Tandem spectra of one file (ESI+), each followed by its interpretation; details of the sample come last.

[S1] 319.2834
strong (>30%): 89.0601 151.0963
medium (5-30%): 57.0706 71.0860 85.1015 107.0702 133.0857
Triethylene Glycol Monododecyl Ether, C18H38O4, [M+H]+, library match (level 2). SMILES CCCCCCCCCCCCOCCOCCOCCO Branching and double-bond position are not determined by this spectrum. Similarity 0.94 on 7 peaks. RT = 4.7 min.
Annotated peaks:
151.0963 C6H15O4+
107.0702 C4H11O3+
85.1015 C6H13+
71.0860 C5H11+
57.0706 C4H9+

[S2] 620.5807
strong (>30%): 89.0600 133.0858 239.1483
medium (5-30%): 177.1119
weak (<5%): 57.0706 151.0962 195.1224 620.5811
Not annotated. RT = 4.7 min

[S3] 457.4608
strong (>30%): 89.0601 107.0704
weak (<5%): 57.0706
Best ion formula, uncertain: C29H61O3+. Estimated probability 0.65. RT = 4.9 min.
Ranked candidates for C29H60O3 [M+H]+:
0.15 CCCCCCCCCCCCCCCCCCCCCCCCCOCCOCCO (in silico)
0.85 not listed
Annotated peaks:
107.0704 C4H11O3+
57.0706 C4H9+

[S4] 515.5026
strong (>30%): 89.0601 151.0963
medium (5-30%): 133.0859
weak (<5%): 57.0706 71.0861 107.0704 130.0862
Ion formula C32H67O4+; adduct and structure open. Class: Organooxygen compounds. Estimated probability 0.95. RT = 4.9 min.
Annotated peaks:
151.0963 C6H15O4+
107.0704 C4H11O3+
57.0706 C4H9+

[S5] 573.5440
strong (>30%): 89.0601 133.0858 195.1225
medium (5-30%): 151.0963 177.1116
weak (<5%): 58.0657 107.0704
Unassigned. RT = 5.0 min

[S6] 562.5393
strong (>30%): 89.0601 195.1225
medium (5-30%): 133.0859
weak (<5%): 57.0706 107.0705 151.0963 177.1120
No confident match or formula. RT = 5.0 min

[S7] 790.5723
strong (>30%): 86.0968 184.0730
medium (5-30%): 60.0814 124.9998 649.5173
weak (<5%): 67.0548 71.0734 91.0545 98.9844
Level 3: PC O-38:7 | C46H80NO7P | [M+H]+. RT = 5.2 min.
Annotated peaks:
184.0730 C5H15NO4P+
124.9998 C2H6O4P+
86.0968 C5H12N+
60.0814 C3H10N+

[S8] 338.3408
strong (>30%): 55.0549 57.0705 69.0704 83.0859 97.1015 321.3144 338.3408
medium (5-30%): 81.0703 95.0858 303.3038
[M+H]+ of FA 22:1 amide, C22H43NO; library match, given at the level the spectrum supports. RT = 5.3 min.
Annotated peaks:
338.3408 precursor
321.3144 C22H41O+
303.3038 C22H39+
97.1015 C7H13+
95.0858 C7H11+
83.0859 C6H11+
81.0703 C6H9+
69.0704 C5H9+
57.0705 C4H9+
55.0549 C4H7+

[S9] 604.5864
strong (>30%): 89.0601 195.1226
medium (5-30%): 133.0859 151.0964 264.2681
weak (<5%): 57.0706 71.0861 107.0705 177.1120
No annotation. RT = 5.3 min

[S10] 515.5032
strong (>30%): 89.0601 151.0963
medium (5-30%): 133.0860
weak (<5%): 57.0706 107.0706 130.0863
Ion formula C32H67O4+; adduct and structure open. Estimated probability 0.95. RT = 5.4 min.
Annotated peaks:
151.0963 C6H15O4+
107.0706 C4H11O3+

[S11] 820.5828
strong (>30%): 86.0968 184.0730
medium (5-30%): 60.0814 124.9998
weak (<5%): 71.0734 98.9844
Ion formula C47H83NO8P+; adduct and structure open. Estimated probability 0.99. RT = 5.4 min.
Annotated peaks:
184.0730 C5H15NO4P+
124.9998 C2H6O4P+
86.0968 C5H12N+
60.0814 C3H10N+

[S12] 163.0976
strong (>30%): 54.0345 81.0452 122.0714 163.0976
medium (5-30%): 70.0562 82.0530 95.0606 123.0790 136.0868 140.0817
Ion formula C8H11N4+; adduct and structure open. Estimated probability 1.00. RT = 5.4 min.
Annotated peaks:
163.0976 precursor
136.0868 C7H10N3+
123.0790 C6H9N3+•
122.0714 C6H8N3+
95.0606 C5H7N2+
81.0452 C4H5N2+
54.0345 C3H4N+

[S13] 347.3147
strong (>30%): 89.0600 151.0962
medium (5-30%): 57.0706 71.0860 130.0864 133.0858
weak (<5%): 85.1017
Likely formula C20H42O4 ([M+H]+, ion C20H43O4+). Estimated probability 0.98. RT = 5.4 min.
Ranked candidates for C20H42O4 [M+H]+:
0.62 2-[2-(2-tetradecoxyethoxy)ethoxy]ethanol, CCCCCCCCCCCCCCOCCOCCOCCO
0.38 not listed
Annotated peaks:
151.0962 C6H15O4+
71.0860 C5H11+
57.0706 C4H9+

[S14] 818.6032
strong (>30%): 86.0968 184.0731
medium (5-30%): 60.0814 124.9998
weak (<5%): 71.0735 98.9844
Lipid: PC O-40:7 (C48H84NO7P, [M+H]+). RT = 5.4 min.
Annotated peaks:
184.0731 C5H15NO4P+
124.9998 C2H6O4P+
86.0968 C5H12N+
60.0814 C3H10N+

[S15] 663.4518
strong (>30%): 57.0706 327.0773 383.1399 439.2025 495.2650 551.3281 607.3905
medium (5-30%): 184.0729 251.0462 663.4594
Unknown. RT = 5.5 min

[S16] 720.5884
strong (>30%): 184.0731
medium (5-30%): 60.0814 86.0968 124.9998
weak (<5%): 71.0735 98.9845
Level 3: PC O-32:0 | C40H82NO7P | [M+H]+. RT = 5.6 min.
Annotated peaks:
184.0731 C5H15NO4P+
124.9998 C2H6O4P+
86.0968 C5H12N+
60.0814 C3H10N+

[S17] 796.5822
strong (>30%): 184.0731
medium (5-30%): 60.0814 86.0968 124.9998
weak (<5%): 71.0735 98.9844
Ion formula C45H83NO8P+; adduct and structure open. Class: Glycerophospholipids. Estimated probability 0.94. RT = 5.6 min.
Annotated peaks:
184.0731 C5H15NO4P+
124.9998 C2H6O4P+
86.0968 C5H12N+
60.0814 C3H10N+

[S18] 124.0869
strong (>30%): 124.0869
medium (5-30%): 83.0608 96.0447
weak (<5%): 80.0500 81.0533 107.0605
Ion formula C6H10N3+; adduct and structure open. Estimated probability 1.00. RT = 5.6 min.
Annotated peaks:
124.0869 precursor
107.0605 C6H7N2+
83.0608 C4H7N2+
80.0500 C5H6N+

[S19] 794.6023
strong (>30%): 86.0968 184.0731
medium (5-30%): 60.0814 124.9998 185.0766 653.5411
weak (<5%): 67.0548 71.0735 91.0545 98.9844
Lipid: PC O-38:5 (C46H84NO7P, [M+H]+). RT = 5.6 min.
Annotated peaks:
184.0731 C5H15NO4P+
124.9998 C2H6O4P+
98.9844 H4O4P+
86.0968 C5H12N+
60.0814 C3H10N+

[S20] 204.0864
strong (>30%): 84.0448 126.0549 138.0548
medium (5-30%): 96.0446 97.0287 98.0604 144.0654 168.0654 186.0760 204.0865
Level 2: N-acetylglucosamine | C8H15NO6 | [M+H-H2O]+ | C1(CO)OC(O)C(N=C(C)O)C(O)C1O The spectrum does not separate it from N-Acetyl-D-Mannosamine (CC(=O)NC(C=O)C(O)C(O)C(O)CO). RT = 5.6 min.
Annotated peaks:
204.0865 precursor
186.0760 C8H12NO4+
168.0654 C8H10NO3+
144.0654 C6H10NO3+
138.0548 C7H8NO2+
126.0549 C6H8NO2+
98.0604 C5H8NO+
97.0287 C5H5O2+
96.0446 C5H6NO+
84.0448 C4H6NO+

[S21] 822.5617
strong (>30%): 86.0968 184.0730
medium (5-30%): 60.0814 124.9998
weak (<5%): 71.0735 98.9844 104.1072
Likely formula C46H80NO9P ([M+H]+, ion C46H81NO9P+). Class: Glycerophospholipids. Estimated probability 0.91. RT = 5.7 min.
Annotated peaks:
184.0730 C5H15NO4P+
124.9998 C2H6O4P+
104.1072 C5H14NO+
98.9844 H4O4P+
86.0968 C5H12N+
60.0814 C3H10N+

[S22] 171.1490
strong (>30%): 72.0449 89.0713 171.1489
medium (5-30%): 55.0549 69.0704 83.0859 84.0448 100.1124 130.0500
Likely formula C9H18N2O ([M+H]+, ion C9H19N2O+). Estimated probability 0.91. RT = 5.7 min.
Ranked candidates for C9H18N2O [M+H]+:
0.49 3-Cyclohexyl-1,1-dimethylurea, CN(C)C(=O)NC1CCCCC1
0.51 not listed
Annotated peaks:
171.1489 precursor
100.1124 C6H14N+
89.0713 C3H9N2O+
84.0448 C4H6NO+
83.0859 C6H11+
72.0449 C3H6NO+
69.0704 C5H9+
55.0549 C4H7+

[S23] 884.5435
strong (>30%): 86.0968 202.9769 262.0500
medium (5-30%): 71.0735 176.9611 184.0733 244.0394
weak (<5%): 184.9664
No confident match or formula. RT = 5.7 min

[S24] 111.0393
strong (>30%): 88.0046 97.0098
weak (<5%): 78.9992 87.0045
Not annotated. RT = 5.9 min

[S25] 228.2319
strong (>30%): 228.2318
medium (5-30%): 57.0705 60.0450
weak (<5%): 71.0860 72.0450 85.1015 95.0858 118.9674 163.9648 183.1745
Likely formula C14H29NO ([M+H]+, ion C14H30NO+). Estimated probability 0.93. RT = 5.9 min.
Ranked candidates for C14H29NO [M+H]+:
0.41 N-dodecylacetamide, CCCCCCCCCCCCNC(C)=O
0.59 not listed
Annotated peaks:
228.2318 precursor
183.1745 C12H23O+
95.0858 C7H11+
85.1015 C6H13+
72.0450 C3H6NO+
71.0860 C5H11+
60.0450 C2H6NO+
57.0705 C4H9+

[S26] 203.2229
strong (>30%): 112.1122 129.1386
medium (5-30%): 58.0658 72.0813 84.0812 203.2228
Spermine, C10H26N4, [M+H]+, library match (level 2). SMILES C(CCN)NCCCCNCCCN. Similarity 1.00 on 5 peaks. RT = 6.0 min.
Annotated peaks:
203.2228 precursor
129.1386 C7H17N2+ from *CCCCNCCCN
84.0812 C5H10N+
72.0813 C4H10N+
58.0658 C3H8N+

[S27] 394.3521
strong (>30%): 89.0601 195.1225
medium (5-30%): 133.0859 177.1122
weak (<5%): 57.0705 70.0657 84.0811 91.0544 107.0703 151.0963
Likely formula C21H44O5 ([M+NH4]+, ion C21H48NO5+). Class: Organooxygen compounds. Estimated probability 0.98. RT = 6.1 min.
Ranked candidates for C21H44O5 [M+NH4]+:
0.13 2-[2-[2-(2-tridecoxyethoxy)ethoxy]ethoxy]ethanol, CCCCCCCCCCCCCOCCOCCOCCOCCO
0.06 2-[2-[2-(2-tridecan-7-yloxyethoxy)ethoxy]ethoxy]ethanol, CCCCCCC(CCCCCC)OCCOCCOCCOCCO
0.04 CCCCCCCCCCCC(C)OCCOCCOCCOCCO (in silico)
0.77 not listed
Annotated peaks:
195.1225 C8H19O5+
151.0963 C6H15O4+
107.0703 C4H11O3+

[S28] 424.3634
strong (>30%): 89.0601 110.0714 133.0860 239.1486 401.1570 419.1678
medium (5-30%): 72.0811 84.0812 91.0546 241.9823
Ion formula C22H50NO6+; adduct and structure open. Estimated probability 0.97. RT = 6.1 min.
Annotated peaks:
239.1486 C10H23O6+
91.0546 C7H7+

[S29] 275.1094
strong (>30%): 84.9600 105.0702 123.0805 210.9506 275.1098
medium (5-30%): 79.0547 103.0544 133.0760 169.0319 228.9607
Likely formula C16H18O2S ([M+H]+, ion C16H19O2S+). Estimated probability 0.93. RT = 6.1 min.
Ranked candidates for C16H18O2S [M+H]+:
0.12 4-(3,4-dimethylphenyl)sulfonyl-1,2-dimethylbenzene, Cc1ccc(S(=O)(=O)c2ccc(C)c(C)c2)cc1C
0.08 1-(3,5-dimethylphenyl)sulfonyl-3,5-dimethylbenzene, Cc1cc(C)cc(S(=O)(=O)c2cc(C)cc(C)c2)c1
0.80 not listed
Annotated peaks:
275.1098 precursor
169.0319 C8H9O2S+
123.0805 C8H11O+
105.0702 C8H9+
103.0544 C8H7+
79.0547 C6H7+

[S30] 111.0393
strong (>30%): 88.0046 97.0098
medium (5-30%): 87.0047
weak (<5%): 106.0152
No annotation. RT = 6.1 min

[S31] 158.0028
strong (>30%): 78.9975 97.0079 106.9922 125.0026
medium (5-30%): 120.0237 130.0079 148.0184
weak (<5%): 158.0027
Unassigned. RT = 6.1 min

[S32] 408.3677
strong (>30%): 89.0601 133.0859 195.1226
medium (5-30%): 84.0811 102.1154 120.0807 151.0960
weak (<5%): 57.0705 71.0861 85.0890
Likely formula C22H46O5 ([M+NH4]+, ion C22H50NO5+). Estimated probability 0.91. RT = 6.1 min.
Ranked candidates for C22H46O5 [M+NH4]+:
0.53 2-[2-[2-(2-tetradecoxyethoxy)ethoxy]ethoxy]ethanol, CCCCCCCCCCCCCCOCCOCCOCCOCCO
0.47 not listed
Annotated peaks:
195.1226 C8H19O5+
151.0960 C6H15O4+

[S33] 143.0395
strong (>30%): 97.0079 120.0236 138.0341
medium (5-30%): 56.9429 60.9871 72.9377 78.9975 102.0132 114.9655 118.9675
No confident match or formula. RT = 6.3 min

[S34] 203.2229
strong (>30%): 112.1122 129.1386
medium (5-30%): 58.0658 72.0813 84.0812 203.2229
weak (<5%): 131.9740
Level 2: Spermine | C10H26N4 | [M+H]+ | NCCCNCCCCNCCCN. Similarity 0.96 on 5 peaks. RT = 6.3 min.
Annotated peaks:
203.2229 precursor
129.1386 C7H17N2+ from *CCCCNCCCN
84.0812 C5H10N+
72.0813 C4H10N+
58.0658 C3H8N+

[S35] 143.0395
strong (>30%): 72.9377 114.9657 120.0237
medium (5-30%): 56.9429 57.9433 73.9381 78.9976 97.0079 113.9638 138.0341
Unknown. RT = 6.5 min

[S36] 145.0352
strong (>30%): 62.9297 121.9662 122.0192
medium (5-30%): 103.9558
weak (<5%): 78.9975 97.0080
No confident match or formula. RT = 6.5 min

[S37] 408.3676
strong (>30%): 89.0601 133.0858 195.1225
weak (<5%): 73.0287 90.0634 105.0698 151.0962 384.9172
Likely formula C22H46O5 ([M+NH4]+, ion C22H50NO5+). Estimated probability 0.92. RT = 6.6 min.
Ranked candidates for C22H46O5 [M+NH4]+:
0.54 2-[2-[2-(2-tetradecoxyethoxy)ethoxy]ethoxy]ethanol, CCCCCCCCCCCCCCOCCOCCOCCOCCO
0.46 not listed
Annotated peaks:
195.1225 C8H19O5+
151.0962 C6H15O4+
73.0287 C3H5O2+

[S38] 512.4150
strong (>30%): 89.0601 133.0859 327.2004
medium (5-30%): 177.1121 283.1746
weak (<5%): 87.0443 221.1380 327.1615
Likely formula C26H54O8 ([M+NH4]+, ion C26H58NO8+). Estimated probability 0.96. RT = 6.6 min.
Ranked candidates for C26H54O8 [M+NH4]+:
0.30 Dodecylheptaglycol, CCCCCCCCCCCCOCCOCCOCCOCCOCCOCCOCCO
0.05 CCCCCCCCCCC(C)OCCOCCOCCOCCOCCOCCOCCO (in silico)
0.65 not listed
Annotated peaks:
327.2004 C14H31O8+
283.1746 C12H27O7+
89.0601 C4H9O2+
87.0443 C4H7O2+

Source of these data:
MS platform: q-exactive plus
Run type: pooled QC
Title: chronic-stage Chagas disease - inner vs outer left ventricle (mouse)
